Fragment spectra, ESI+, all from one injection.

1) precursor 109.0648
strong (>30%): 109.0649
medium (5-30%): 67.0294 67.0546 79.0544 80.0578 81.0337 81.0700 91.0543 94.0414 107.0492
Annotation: The ion is C7H9O+. Observed at 0.1 min.

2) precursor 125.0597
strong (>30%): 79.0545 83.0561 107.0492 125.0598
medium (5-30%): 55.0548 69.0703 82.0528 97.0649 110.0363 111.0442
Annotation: C7H9O2+; most likely C7H8O2 as [M+H]+. No structure assigned. Observed at 0.1 min.
Structure candidates for C7H8O2 [M+H]+, most likely first: Methylhydroquinone, Cc1cc(O)ccc1O: 11%; Guaiacol, COc1ccccc1O: 11%; Gastrodigenin, OCc1ccc(O)cc1: 7%; 3-methylcatechol, Cc1cccc(O)c1O: 7%; 4-Methylcatechol, Cc1ccc(O)c(O)c1: 7%; something else: 57%

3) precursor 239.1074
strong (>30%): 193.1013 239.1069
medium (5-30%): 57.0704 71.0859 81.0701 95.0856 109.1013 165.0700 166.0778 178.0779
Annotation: Main product ions: 193.1013 C15H13+, 165.0700 C13H9+, 57.0704 C4H9+. The ion is C16H15O2+. Observed at 0.1 min.

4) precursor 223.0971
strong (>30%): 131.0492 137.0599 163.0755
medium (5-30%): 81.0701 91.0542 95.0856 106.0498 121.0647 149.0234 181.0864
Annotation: C12H15O4+; most likely C12H14O4 as [M+H]+. No structure assigned. Observed at 0.1 min.
Structure candidates for C12H14O4 [M+H]+, most likely first: coniferyl acetate, COc1cc(C=CCOC(C)=O)ccc1O: 11%; something else: 89%

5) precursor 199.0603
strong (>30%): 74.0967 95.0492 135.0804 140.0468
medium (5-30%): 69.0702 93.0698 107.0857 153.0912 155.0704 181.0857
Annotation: Main product ions: 155.0704 C8H11O3+, 95.0492 C6H7O+, 93.0698 C7H9+, 69.0702 C5H9+. C9H11O5+; most likely C9H10O5 as [M+H]+. No structure assigned. Observed at 0.1 min.
Structure candidates for C9H10O5 [M+H]+, most likely first: Syringic acid, COc1cc(C(=O)O)cc(OC)c1O: 23%; 3-Hydroxy-4,5-dimethoxybenzoic acid, COc1cc(C(=O)O)cc(O)c1OC: 16%; something else: 61%

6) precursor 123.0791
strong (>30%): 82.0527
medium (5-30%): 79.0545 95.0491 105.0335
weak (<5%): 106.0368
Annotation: Unknown. Observed at 0.2 min.

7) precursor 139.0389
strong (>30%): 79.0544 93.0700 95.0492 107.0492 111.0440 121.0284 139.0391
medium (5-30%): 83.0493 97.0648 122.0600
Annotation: The ion is C7H7O3+. Observed at 0.2 min.

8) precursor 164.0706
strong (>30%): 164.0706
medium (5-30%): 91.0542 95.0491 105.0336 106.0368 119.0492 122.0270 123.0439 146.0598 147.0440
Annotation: The ion is C9H10NO2+. Observed at 0.3 min.

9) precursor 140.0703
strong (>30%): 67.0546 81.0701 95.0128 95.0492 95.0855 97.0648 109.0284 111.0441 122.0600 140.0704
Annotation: Assigned ions: 122.0600 C7H8NO+, 111.0441 C6H7O2+, 95.0492 C6H7O+, 95.0128 C5H3O2+. The ion is C7H10NO2+. Observed at 0.3 min.

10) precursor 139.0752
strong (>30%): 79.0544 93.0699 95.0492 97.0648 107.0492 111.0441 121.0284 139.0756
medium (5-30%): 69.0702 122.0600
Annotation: The ion is C8H11O2+. Observed at 0.3 min.

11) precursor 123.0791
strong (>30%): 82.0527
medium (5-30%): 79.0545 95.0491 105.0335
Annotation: No annotation. Observed at 0.3 min.

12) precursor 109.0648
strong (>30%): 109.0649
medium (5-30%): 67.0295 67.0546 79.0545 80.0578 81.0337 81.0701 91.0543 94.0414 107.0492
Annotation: C7H9O+; most likely C7H8O as [M+H]+. No structure assigned. Observed at 0.4 min.
Structure candidates for C7H8O [M+H]+, most likely first: Benzyl alcohol, OCc1ccccc1: 6%; p-cresol, Cc1ccc(O)cc1: 4%; O-Cresol, Cc1ccccc1O: 4%; something else: 86%

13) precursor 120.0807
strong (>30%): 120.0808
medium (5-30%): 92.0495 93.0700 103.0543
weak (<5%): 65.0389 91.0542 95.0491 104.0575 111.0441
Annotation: Assigned ions: 103.0543 C8H7+, 93.0700 C7H9+, 92.0495 C6H6N+, 65.0389 C5H5+. The ion is C8H10N+. Observed at 0.5 min.

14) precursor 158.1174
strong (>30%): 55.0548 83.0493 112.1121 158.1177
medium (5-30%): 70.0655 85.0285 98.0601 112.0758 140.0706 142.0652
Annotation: C8H16NO2+; most likely C8H15NO2 as [M+H]+. No structure assigned. Observed at 0.5 min.

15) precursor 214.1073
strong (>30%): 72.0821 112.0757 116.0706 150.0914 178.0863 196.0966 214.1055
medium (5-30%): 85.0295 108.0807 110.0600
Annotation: Main product ions: 196.0966 C10H14NO3+, 178.0863 C10H12NO2+, 150.0914 C9H12NO+, 116.0706 C5H10NO2+, 112.0757 C6H10NO+, 110.0600 C6H8NO+. The ion is C10H16NO4+. Observed at 0.6 min.

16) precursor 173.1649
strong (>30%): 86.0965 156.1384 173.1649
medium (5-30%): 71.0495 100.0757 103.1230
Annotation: Main product ions: 156.1384 C9H18NO+, 100.0757 C5H10NO+, 86.0965 C5H12N+. C9H21N2O+; most likely C9H20N2O as [M+H]+. No structure assigned. Likely class: Carboximidic acids and derivatives. Observed at 0.6 min.
Structure candidates for C9H20N2O [M+H]+, most likely first: N-(5-aminopentyl)butanamide, CCCC(=O)NCCCCCN (in silico): 11%; N-(5-aminopentyl)-2-methylpropanamide, CC(C)C(=O)NCCCCCN: 5%; something else: 84%

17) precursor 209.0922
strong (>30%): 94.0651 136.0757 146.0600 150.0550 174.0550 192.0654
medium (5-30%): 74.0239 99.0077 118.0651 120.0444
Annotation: The precursor loses H3N (ammonia) to 192.0654. Putatively Kynurenine (C10H12N2O3, [M+H]+): c1cccc(N)c1C(=O)CC(N)C(=O)O. Compound class: Organooxygen compounds. Observed at 0.6 min.

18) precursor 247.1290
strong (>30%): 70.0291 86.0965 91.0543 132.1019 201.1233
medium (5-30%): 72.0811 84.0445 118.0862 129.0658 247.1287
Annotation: Peaks explained: 201.1233 C9H17N2O3+, 132.1019 C6H14NO2+, 86.0965 C5H12N+, 70.0291 C3H4NO+. C10H19N2O5+; most likely C10H18N2O5 as [M+H]+. No structure assigned. Observed at 0.6 min.
Structure candidates for C10H18N2O5 [M+H]+, most likely first: beta-Aspartylleucine, CC(C)CC(NC(=O)CC(N)C(=O)O)C(=O)O: 43%; Asp-Ile, CCC(C)C(NC(=O)C(N)CC(=O)O)C(=O)O: 3%; something else: 54%

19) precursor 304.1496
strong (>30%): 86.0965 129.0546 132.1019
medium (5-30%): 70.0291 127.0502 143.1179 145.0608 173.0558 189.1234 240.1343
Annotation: Peaks explained: 132.1019 C6H14NO2+, 86.0965 C5H12N+. Formula C12H21N3O6 ([M+H]+), rings plus double bonds: 4. No structure assigned. Observed at 0.6 min.

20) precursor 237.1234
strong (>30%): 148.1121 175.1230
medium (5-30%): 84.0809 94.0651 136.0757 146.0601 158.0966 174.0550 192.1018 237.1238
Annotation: Main product ions: 175.1230 C11H15N2+, 148.1121 C10H14N+. The ion is C12H17N2O3+. Observed at 0.6 min.
Structure candidates for C12H18N2O4 [M+H-H2O]+, most likely first: pyrraline, NC(CCCCn1c(C=O)ccc1CO)C(=O)O: 25%; something else: 75%

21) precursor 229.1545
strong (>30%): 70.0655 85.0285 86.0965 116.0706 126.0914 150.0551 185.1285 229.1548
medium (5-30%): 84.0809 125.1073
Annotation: Fragment formulas: 185.1285 C9H17N2O2+, 116.0706 C5H10NO2+, 86.0965 C5H12N+, 70.0655 C4H8N+. C11H21N2O3+; most likely C11H20N2O3 as [M+H]+. No structure assigned. Observed at 0.6 min.

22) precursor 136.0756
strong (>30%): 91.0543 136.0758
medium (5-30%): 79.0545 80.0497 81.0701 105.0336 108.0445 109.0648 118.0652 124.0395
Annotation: The ion is C8H10NO+. Observed at 0.7 min.

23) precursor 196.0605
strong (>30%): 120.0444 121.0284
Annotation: Peaks explained: 121.0284 C7H5O2+, 120.0444 C7H6NO+. The ion is C9H10NO4+. Likely class: Benzene and substituted derivatives. Observed at 0.7 min.

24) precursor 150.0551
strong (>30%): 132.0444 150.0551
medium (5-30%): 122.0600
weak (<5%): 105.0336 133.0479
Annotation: The ion is C8H8NO2+. Observed at 0.7 min.

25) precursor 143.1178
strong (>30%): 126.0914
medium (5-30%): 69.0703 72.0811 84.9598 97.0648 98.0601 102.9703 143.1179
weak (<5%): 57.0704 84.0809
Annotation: The ion is C7H15N2O+. Observed at 0.7 min.

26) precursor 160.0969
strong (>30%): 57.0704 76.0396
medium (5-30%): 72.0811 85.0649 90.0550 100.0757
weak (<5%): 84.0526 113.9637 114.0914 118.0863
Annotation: Main product ions: 85.0649 C5H9O+, 76.0396 C2H6NO2+, 57.0704 C4H9+. C7H14NO3+; most likely C7H13NO3 as [M+H]+. No structure assigned. Likely class: Carboxylic acids and derivatives. Observed at 0.7 min.
Structure candidates for C7H13NO3 [M+H]+, most likely first: Gly-C5:0, CCCCC(=O)NCC(=O)O: 18%; Isovalerylglycine, CC(C)CC(=O)NCC(=O)O: 8%; something else: 74%

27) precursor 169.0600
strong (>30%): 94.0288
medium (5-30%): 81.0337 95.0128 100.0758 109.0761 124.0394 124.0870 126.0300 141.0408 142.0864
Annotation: C7H9N2O3+; most likely C7H8N2O3 as [M+H]+. No structure assigned. Observed at 0.8 min.
Structure candidates for C7H8N2O3 [M+H]+, most likely first: 2-(1H-pyrrole-2-carbonylamino)acetic acid, O=C(O)CNC(=O)c1ccc[nH]1: 20%; something else: 80%

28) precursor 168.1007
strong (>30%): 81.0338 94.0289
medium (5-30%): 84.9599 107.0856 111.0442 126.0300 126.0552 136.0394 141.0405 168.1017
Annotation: The ion is C9H14NO2+. Observed at 0.8 min.

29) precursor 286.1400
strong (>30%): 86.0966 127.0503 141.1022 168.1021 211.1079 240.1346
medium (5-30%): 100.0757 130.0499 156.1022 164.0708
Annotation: C12H20N3O5+; most likely C12H19N3O5 as [M+H]+. No structure assigned. Observed at 0.8 min.

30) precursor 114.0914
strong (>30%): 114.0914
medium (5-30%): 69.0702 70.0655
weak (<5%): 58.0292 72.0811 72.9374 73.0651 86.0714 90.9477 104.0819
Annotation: Peaks explained: 70.0655 C4H8N+, 69.0702 C5H9+. The ion is C6H12NO+. Observed at 0.8 min.

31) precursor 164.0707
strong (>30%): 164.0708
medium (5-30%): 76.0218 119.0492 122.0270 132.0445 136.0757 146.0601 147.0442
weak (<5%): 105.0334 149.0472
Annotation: The ion is C9H10NO2+. Possibly an in-source product of scan 29. Observed at 0.8 min.

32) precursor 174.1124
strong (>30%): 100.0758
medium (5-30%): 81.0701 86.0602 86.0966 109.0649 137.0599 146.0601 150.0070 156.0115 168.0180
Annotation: Peaks explained: 100.0758 C5H10NO+, 86.0602 C4H8NO+. C8H16NO3+; most likely C8H15NO3 as [M+H]+. No structure assigned. Observed at 0.8 min.

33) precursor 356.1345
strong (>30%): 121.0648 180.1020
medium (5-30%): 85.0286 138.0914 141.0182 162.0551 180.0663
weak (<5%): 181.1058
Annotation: Main product ions: 180.1020 C10H14NO2+, 180.0663 C9H10NO3+, 138.0914 C8H12NO+, 121.0648 C8H9O+. C16H22NO8+; most likely C16H21NO8 as [M+H]+. No structure assigned. Observed at 0.9 min.
Structure candidates for C16H21NO8 [M+H]+, most likely first: CC(=O)NCCc1ccc(OC2OC(C(=O)O)C(O)C(O)C2O)cc1 (in silico): 21%; something else: 79%

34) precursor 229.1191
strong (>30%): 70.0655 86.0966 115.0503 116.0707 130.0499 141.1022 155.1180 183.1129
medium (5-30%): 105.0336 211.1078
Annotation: Fragments: 183.1129 C9H15N2O2+, 155.1180 C8H15N2O+, 116.0707 C5H10NO2+. C10H17N2O4+; most likely C10H16N2O4 as [M+H]+. No structure assigned. Likely class: Carboxylic acids and derivatives. Observed at 0.9 min.

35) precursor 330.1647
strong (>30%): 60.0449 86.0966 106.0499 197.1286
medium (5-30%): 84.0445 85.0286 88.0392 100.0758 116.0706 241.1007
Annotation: Fragments: 197.1286 C10H17N2O2+, 106.0499 C3H8NO3+, 86.0966 C5H12N+, 60.0449 C2H6NO+. The ion is C14H24N3O6+. Likely class: Carboxylic acids and derivatives. Observed at 0.9 min.
Structure candidates, most likely first: Glu-Leu-Ser, CC(C)CC(NC(=O)C(N)CCC(=O)O)C(=O)NC(CO)C(=O)O as [M+H-H2O]+: 12%; CC(C)CC(NC(=O)C1CCC(=O)N1)C(=O)NC(CO)C(=O)O as [M+H]+ (in silico): 7%; Glu-Ile-Ser, CCC(C)C(NC(=O)C(N)CCC(=O)O)C(=O)NC(CO)C(=O)O as [M+H-H2O]+: 4%; something else: 77%

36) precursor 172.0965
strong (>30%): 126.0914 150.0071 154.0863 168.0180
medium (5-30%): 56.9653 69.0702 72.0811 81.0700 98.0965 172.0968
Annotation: The ion is C8H14NO3+. Observed at 0.9 min.

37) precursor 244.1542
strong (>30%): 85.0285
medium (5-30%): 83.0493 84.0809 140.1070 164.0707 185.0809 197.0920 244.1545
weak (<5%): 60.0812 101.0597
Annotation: Lipid CAR 5:1 (C12H22NO4, [M]+), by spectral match. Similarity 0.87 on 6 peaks. Observed at 0.9 min.

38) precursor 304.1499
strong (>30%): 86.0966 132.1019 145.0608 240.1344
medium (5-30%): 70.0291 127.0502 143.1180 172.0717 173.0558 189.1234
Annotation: C12H22N3O6+; most likely C12H21N3O6 as [M+H]+. No structure assigned. Likely class: Polypeptides. Observed at 1.0 min.
Structure candidates for C12H21N3O6 [M+H]+, most likely first: Asp-Gly-Leu, CC(C)CC(NC(=O)CNC(=O)C(N)CC(=O)O)C(=O)O: 16%; Asp-Gly-Ile, CCC(C)C(NC(=O)CNC(=O)C(N)CC(=O)O)C(=O)O: 9%; something else: 75%

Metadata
Sample origin: Homo sapiens
Mass spectrometer: Q Exactive
Preparation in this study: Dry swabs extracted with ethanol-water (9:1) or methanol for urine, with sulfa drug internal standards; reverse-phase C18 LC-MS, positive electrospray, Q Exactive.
Extract: methanol
Method: C18 positive ESI, Q Exactive
Clinical group: healthy
Material: urine
Title: Amerindians UrbanizationGradient
Tags: feces, urine, skin, urban
